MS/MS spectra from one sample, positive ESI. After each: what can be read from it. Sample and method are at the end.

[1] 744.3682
strong (>30%): 188.0712 215.1412 [C8H16FN6+] 476.2168 690.3485 [C38H46F2N5O5+ (loss of C2H2N2)]
medium (5-30%): 129.1020 [C6H13N2O+] 192.1052 [C6H12F2N5+] 349.1526 458.1965 477.1977 622.0270 660.3427 698.7233 708.3478 [C40H44F2N7O3+ (loss of 2 H2O)] 726.3735
Which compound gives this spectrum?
C40H48F2N7O5+ fits the precursor and fragments; [M+H]+ of C40H47F2N7O5. Structure not assigned. Retention time: 2.1 min.

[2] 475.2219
strong (>30%): 171.0761 [C7H11N2O3+] 229.1549 [C11H21N2O3+]
medium (5-30%): 86.0607 [C4H8NO+] 86.0981 143.0823 [C6H11N2O2+] 143.1178 [C7H15N2O+] 153.0663 [C7H9N2O2+] 155.0809 [C7H11N2O2+] 183.1497 [C10H19N2O+] 219.0784 230.1586 302.1704 [C13H24N3O5+ (loss of C7H11NO2S)] 303.1744 320.1596 [C16H22N3O4+ (loss of C4H13NO3S)]
What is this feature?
C20H35N4O7S+; most likely C20H34N4O7S as [M+H]+. No structure assigned. Retention time: 2.6 min.

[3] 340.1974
strong (>30%): 110.0717 [C5H8N3+] 227.1127 [C9H15N4O3+ (loss of C6H11NO)]
medium (5-30%): 84.0808 [C5H10N+] 86.0989 129.1030 [C6H13N2O+] 138.0660 [C6H8N3O+] 147.1128 [C6H15N2O2+ (loss of C9H11N3O2)] 156.0763 [C6H10N3O2+ (loss of C9H16N2O2)] 166.0618 [C7H8N3O2+ (loss of C8H18N2O2)] 178.1305 [C5H16N5O2+ (loss of C10H10O2)] 209.1035 [C9H13N4O2+ (loss of C6H13NO2)] 234.1247 [C12H16N3O2+ (loss of C3H10N2O2)] 244.1637 251.1518
Annotation?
C15H26N5O4+; most likely C15H25N5O4 as [M+H]+. No structure assigned. Retention time: 1.0 min.
Possible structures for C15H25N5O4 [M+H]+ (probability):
- 46% CCC(C)C(N)C(=O)NC(Cc1cnc[nH]1)C(=O)NC(C)C(=O)O
- 4% CC(C)CC(N)C(=O)NC(Cc1cnc[nH]1)C(=O)NC(C)C(=O)O
- 50% not listed

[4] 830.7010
strong (>30%): 184.0738 [C5H15NO4P+]
medium (5-30%): 124.9958 158.9643 185.0777 216.9385 226.9505 227.9578 330.9130 352.9167 362.9977 420.9074 472.9064 652.6440 689.6384
Annotation?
[M+H]+ of PC O-40:1, C48H96NO7P (rule-based lipid annotation). Sum composition; the individual chains are not resolved. Retention time: 6.5 min.

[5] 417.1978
strong (>30%): 187.1072 [C8H15N2O3+] 203.1028 [C8H15N2O4+]
medium (5-30%): 127.0863 [C6H11N2O+] 129.1011 142.0867 [C7H12NO2+] 188.1110 204.1065 205.1033 260.1248 [C10H18N3O5+ (loss of C7H11NO3)]
weak (<5%): 120.0791
Best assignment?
C17H29N4O8+; most likely C17H28N4O8 as [M+H]+. No structure assigned. Retention time: 1.1 min.
Possible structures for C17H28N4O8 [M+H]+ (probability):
- 16% CC(C)C(NC(=O)C(N)CC(=O)O)C(=O)N1CCCC1C(=O)NC(CO)C(=O)O (in silico)
- 84% not listed

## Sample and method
Source given for the study: multiple bacteria species
Instrument: maXis
This injection: material: bacterial culture; strain: Acidaminococcus sp. D21; extract: methanol; method: polar C18 reverse phase, positive ESI, maXis Q-ToF; time: 72 h anaerobic incubation; medium: reinforced clostridial medium with bile salts
Title: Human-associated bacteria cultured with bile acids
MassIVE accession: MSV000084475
